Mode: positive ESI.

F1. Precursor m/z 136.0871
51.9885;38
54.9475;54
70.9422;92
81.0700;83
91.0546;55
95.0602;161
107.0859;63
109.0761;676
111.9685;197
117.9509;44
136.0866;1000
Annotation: Ion formula C7H10N3+; adduct and structure open. Estimated probability 1.00. Eluted at 362 s.
Annotated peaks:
  136.0866: C7H10N3+ (precursor)
  109.0761: C6H9N2+
  95.0602: C5H7N2+
  81.0700: C6H9+

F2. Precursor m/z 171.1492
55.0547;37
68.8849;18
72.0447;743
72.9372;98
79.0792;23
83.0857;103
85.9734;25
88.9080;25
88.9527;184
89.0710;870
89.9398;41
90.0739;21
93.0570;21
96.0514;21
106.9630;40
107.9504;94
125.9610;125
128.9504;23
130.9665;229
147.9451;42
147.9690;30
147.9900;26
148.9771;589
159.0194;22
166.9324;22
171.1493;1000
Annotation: Ion formula C9H19N2O+; adduct and structure open. Estimated probability 0.96. Eluted at 369 s.
Annotated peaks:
  171.1493: C9H19N2O+ (precursor)
  89.0710: C3H9N2O+
  83.0857: C6H11+
  72.0447: C3H6NO+
  55.0547: C4H7+
Structure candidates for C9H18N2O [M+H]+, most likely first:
  3-Cyclohexyl-1,1-dimethylurea, CN(C)C(=O)NC1CCCCC1 0.37
  other 0.63

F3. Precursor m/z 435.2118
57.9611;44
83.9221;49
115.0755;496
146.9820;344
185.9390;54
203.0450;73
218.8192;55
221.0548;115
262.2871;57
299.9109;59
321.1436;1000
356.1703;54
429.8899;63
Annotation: Likely formula C18H37O8P ([M+Na]+, ion C18H37NaO8P+). Class: Organic phosphoric acids and derivatives. Estimated probability 0.96. Eluted at 372 s.
Annotated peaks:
  321.1436: C12H27NaO6P+
  221.0548: C6H15NaO5P+
  203.0450: C6H13NaO4P+
  146.9820: C2H5NaO4P+
  115.0755: C6H11O2+
Structure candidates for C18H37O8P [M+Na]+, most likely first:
  bis(2-butoxyethyl) 2-(4-oxobutoxy)ethyl phosphate, CCCCOCCOP(=O)(OCCOCCCC)OCCOCCCC=O 0.11
  CCCCOCCOP(=O)(OCCOCCCC)OCCOC(=O)CCC (in silico) 0.08
  CCCCOCCOP(=O)(OCCOCCCC)OCCOC(=O)C(C)C (in silico) 0.03
  other 0.78

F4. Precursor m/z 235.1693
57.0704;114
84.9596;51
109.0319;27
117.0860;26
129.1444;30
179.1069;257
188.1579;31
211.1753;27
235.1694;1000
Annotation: Likely formula C15H22O2 ([M+H]+, ion C15H23O2+). Estimated probability 0.90. Eluted at 377 s.
Annotated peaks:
  235.1694: C15H23O2+ (precursor)
  179.1069: C11H15O2+
  57.0704: C4H9+
Structure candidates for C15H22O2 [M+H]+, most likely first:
  3,5-Di-tert-butylsalicylaldehyde, CC(C)(C)c1cc(C=O)c(O)c(C(C)(C)C)c1 0.12
  3,5-Ditert-butyl-4-hydroxybenzaldehyde, CC(C)(C)c1cc(C=O)cc(C(C)(C)C)c1O 0.06
  other 0.82

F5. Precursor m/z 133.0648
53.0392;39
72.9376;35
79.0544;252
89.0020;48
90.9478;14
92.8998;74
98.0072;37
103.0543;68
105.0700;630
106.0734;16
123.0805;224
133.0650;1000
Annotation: Ion formula C9H9O+; adduct and structure open. Estimated probability 1.00. Eluted at 379 s.
Annotated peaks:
  133.0650: C9H9O+ (precursor)
  105.0700: C8H9+
  103.0543: C8H7+
  79.0544: C6H7+
  53.0392: C4H5+

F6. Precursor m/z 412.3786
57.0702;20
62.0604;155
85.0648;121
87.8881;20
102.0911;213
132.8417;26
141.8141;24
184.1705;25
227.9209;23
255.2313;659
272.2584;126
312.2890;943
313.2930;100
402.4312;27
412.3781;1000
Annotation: Likely formula C25H49NO3 ([M+H]+, ion C25H50NO3+). Estimated probability 0.88. Eluted at 387 s.
Annotated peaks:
  412.3781: C25H50NO3+ (precursor)
  312.2890: C19H38NO2+
  272.2584: C16H34NO2+
  255.2313: C16H31O2+
  102.0911: C5H12NO+
  85.0648: C5H9O+
  62.0604: C2H8NO+
Structure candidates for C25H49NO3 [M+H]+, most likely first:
  CCCCCCCCCCCCCC(=O)OCCN1C(C)(C)CC(O)CC1(C)C (in silico) 0.18
  other 0.82

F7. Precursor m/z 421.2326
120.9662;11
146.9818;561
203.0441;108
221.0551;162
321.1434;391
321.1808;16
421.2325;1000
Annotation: Likely formula C18H39O7P ([M+Na]+, ion C18H39NaO7P+). Class: Organic phosphoric acids and derivatives. Estimated probability 1.00. Eluted at 392 s.
Annotated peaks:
  421.2325: C18H39NaO7P+ (precursor)
  321.1434: C12H27NaO6P+
  221.0551: C6H15NaO5P+
  203.0441: C6H13NaO4P+
  146.9818: C2H5NaO4P+
Structure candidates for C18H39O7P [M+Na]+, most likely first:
  Tri(butoxyethyl)phosphate, CCCCOCCOP(=O)(OCCOCCCC)OCCOCCCC 0.17
  other 0.83

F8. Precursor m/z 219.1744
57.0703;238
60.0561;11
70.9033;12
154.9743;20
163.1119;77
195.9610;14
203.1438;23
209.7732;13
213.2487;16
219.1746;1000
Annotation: Likely formula C15H22O ([M+H]+, ion C15H23O+). Estimated probability 0.91. Eluted at 392 s.
Annotated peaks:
  219.1746: C15H23O+ (precursor)
  203.1438: C14H19O+
  163.1119: C11H15O+
  57.0703: C4H9+
Structure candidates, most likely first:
  3,5-Di-tert-butylbenzaldehyde, CC(C)(C)c1cc(C=O)cc(C(C)(C)C)c1 as [M+H]+ 0.35
  3,5-Di-tert-butyl-4-hydroxybenzyl alcohol, CC(C)(C)c1cc(CO)cc(C(C)(C)C)c1O as [M+H-H2O]+ 0.08
  other 0.57

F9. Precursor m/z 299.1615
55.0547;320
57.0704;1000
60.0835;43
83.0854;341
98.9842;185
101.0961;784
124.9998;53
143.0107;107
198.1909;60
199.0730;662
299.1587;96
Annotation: Neutral formula C12H27O6P ([M+H]+); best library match Bis(2-butoxyethyl) hydrogen phosphate, SMILES O(CCOCCCC)P(=O)(O)OCCOCCCC. Eluted at 393 s.
Annotated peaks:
  299.1587: C12H28O6P+ (precursor)
  199.0730: C6H16O5P+ from *OP(=O)(O)OCCOCCCC
  143.0107: C2H8O5P+
  101.0961: C6H13O+ from *CCOCCCC
  98.9842: H4O4P+
  83.0854: C6H11+
  57.0704: C4H9+ from *CCCC
  55.0547: C4H7+

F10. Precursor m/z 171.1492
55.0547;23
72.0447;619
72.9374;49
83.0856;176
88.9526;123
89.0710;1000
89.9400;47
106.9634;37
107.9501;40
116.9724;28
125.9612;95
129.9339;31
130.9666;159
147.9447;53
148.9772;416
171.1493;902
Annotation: Likely formula C9H18N2O ([M+H]+, ion C9H19N2O+). Estimated probability 0.96. Eluted at 399 s.
Annotated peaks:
  171.1493: C9H19N2O+ (precursor)
  89.0710: C3H9N2O+
  83.0856: C6H11+
  72.0447: C3H6NO+
Structure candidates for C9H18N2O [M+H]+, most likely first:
  3-Cyclohexyl-1,1-dimethylurea, CN(C)C(=O)NC1CCCCC1 0.46
  other 0.54

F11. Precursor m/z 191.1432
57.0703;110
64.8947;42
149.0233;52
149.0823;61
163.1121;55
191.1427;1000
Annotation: Ion formula C13H19O+; adduct and structure open. Estimated probability 0.95. Eluted at 407 s.
Annotated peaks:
  191.1427: C13H19O+ (precursor)
  163.1121: C11H15O+
  57.0703: C4H9+

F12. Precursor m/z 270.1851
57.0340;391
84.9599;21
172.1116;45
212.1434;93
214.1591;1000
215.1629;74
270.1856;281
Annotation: Likely formula C18H23NO ([M+H]+, ion C18H24NO+). Estimated probability 0.96. Eluted at 412 s.
Annotated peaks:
  270.1856: C18H24NO+ (precursor)
  214.1591: C15H20N+
  212.1434: C15H18N+
  172.1116: C12H14N+
  57.0340: C3H5O+

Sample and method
Acquired on: Q Exactive
This injection: run type: blank
Study: SEED - Saliva Dataset
Tags: saliva, human, SEED
Repository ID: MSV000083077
